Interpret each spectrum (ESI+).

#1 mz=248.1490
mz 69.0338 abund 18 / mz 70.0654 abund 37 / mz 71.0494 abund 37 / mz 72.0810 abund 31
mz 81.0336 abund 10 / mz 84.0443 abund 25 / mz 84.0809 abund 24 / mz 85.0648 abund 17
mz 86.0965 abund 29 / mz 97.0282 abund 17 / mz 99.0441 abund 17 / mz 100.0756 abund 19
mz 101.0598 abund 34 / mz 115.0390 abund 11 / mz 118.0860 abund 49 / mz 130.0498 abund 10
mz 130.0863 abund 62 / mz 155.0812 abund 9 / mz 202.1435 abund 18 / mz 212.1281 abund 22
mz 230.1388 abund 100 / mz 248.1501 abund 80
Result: C11H22NO5+; most likely C11H21NO5 as [M+H]+. No structure assigned. tR 25 s.
Fragment ions: m/z 69.0338 C4H5O+; m/z 70.0654 C4H8N+; m/z 71.0494 C4H7O+; m/z 72.0810 C4H10N+; m/z 81.0336 C5H5O+; m/z 84.0443 C4H6NO+; m/z 84.0809 C5H10N+; m/z 85.0648 C5H9O+; m/z 86.0965 C5H12N+; m/z 97.0282 C5H5O2+; m/z 99.0441 C5H7O2+; m/z 100.0756 C5H10NO+; m/z 101.0598 C5H9O2+; m/z 115.0390 C5H7O3+; m/z 118.0860 C5H12NO2+; m/z 130.0498 C5H8NO3+; m/z 130.0863 C6H12NO2+; m/z 202.1435 C10H20NO3+; m/z 212.1281 C11H18NO3+; m/z 230.1388 C11H20NO4+; m/z 248.1501 C11H22NO5+ (precursor)

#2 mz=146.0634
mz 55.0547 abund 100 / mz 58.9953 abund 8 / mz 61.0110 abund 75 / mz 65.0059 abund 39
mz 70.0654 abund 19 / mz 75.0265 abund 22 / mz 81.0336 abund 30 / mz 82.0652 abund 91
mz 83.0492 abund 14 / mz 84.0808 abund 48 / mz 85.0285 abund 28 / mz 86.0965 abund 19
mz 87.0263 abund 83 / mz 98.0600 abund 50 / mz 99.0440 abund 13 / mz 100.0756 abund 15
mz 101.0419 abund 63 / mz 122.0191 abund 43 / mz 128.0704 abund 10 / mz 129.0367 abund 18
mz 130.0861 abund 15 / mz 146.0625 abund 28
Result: Composition C6H12NOS+; not identified further. tR 26 s.
Fragment ions: m/z 55.0547 C4H7+; m/z 58.9953 C2H3S+; m/z 61.0110 C2H5S+; m/z 65.0059 CH5OS+; m/z 70.0654 C4H8N+; m/z 75.0265 C3H7S+; m/z 81.0336 C5H5O+; m/z 82.0652 C5H8N+; m/z 83.0492 C5H7O+; m/z 84.0808 C5H10N+; m/z 86.0965 C5H12N+; m/z 87.0263 C4H7S+; m/z 98.0600 C5H8NO+; m/z 100.0756 C5H10NO+; m/z 101.0419 C5H9S+; m/z 129.0367 C6H9OS+; m/z 146.0625 C6H12NOS+ (precursor)

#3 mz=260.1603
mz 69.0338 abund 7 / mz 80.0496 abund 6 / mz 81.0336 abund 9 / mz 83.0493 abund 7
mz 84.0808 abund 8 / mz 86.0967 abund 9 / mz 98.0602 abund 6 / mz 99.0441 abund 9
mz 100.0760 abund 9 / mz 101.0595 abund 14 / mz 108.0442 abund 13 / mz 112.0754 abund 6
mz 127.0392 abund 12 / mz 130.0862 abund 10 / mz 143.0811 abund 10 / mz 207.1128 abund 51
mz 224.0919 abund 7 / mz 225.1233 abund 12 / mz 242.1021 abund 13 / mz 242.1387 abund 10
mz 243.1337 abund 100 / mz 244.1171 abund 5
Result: C11H22N3O4+; most likely C11H18N2O4 as [M+NH4]+. No structure assigned. tR 25 s.
Fragment ions: m/z 69.0338 C4H5O+; m/z 80.0496 C5H6N+; m/z 81.0336 C5H5O+; m/z 83.0493 C5H7O+; m/z 84.0808 C5H10N+; m/z 86.0967 C5H12N+; m/z 98.0602 C5H8NO+; m/z 99.0441 C5H7O2+; m/z 100.0760 C5H10NO+; m/z 101.0595 C5H9O2+; m/z 108.0442 C6H6NO+; m/z 112.0754 C6H10NO+; m/z 127.0392 C6H7O3+; m/z 130.0862 C6H12NO2+; m/z 143.0811 C6H11N2O2+; m/z 207.1128 C11H15N2O2+; m/z 225.1233 C11H17N2O3+; m/z 243.1337 C11H19N2O4+

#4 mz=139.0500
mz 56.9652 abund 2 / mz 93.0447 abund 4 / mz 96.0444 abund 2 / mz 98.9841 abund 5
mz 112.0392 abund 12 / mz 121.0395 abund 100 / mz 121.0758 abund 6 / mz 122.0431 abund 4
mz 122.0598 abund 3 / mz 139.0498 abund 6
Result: Composition C6H7N2O2+; not identified further. Class: Azoles. tR 21 s.
Fragment ions: m/z 93.0447 C5H5N2+; m/z 112.0392 C5H6NO2+; m/z 121.0395 C6H5N2O+; m/z 139.0498 C6H7N2O2+ (precursor)

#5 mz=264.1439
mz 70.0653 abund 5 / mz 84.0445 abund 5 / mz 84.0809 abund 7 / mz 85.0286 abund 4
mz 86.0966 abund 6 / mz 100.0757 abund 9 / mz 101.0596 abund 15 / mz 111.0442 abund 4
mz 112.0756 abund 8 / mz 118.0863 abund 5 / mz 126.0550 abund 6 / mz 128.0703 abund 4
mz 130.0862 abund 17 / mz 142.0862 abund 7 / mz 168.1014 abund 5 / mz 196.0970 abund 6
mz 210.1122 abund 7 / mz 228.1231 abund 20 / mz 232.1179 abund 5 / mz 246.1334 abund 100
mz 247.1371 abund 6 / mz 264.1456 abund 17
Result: C11H22NO6+; most likely C11H21NO6 as [M+H]+. No structure assigned. tR 21 s.
Fragment ions: m/z 70.0653 C4H8N+; m/z 84.0445 C4H6NO+; m/z 84.0809 C5H10N+; m/z 85.0286 C4H5O2+; m/z 86.0966 C5H12N+; m/z 100.0757 C5H10NO+; m/z 101.0596 C5H9O2+; m/z 111.0442 C6H7O2+; m/z 112.0756 C6H10NO+; m/z 118.0863 C5H12NO2+; m/z 126.0550 C6H8NO2+; m/z 128.0703 C6H10NO2+; m/z 130.0862 C6H12NO2+; m/z 142.0862 C7H12NO2+; m/z 168.1014 C9H14NO2+; m/z 196.0970 C10H14NO3+; m/z 210.1122 C11H16NO3+; m/z 228.1231 C11H18NO4+; m/z 232.1179 C10H18NO5+; m/z 246.1334 C11H20NO5+; m/z 264.1456 C11H22NO6+ (precursor)

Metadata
Species: Homo sapiens
Instrument: Q Exactive
Study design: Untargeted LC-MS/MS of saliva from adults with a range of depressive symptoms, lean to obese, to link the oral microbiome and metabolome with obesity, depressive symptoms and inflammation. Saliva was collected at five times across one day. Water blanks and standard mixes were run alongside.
Sample: material: saliva; extract: 80% methanol; time: 16:00 h
Dataset: SEED - Saliva Dataset
Accession: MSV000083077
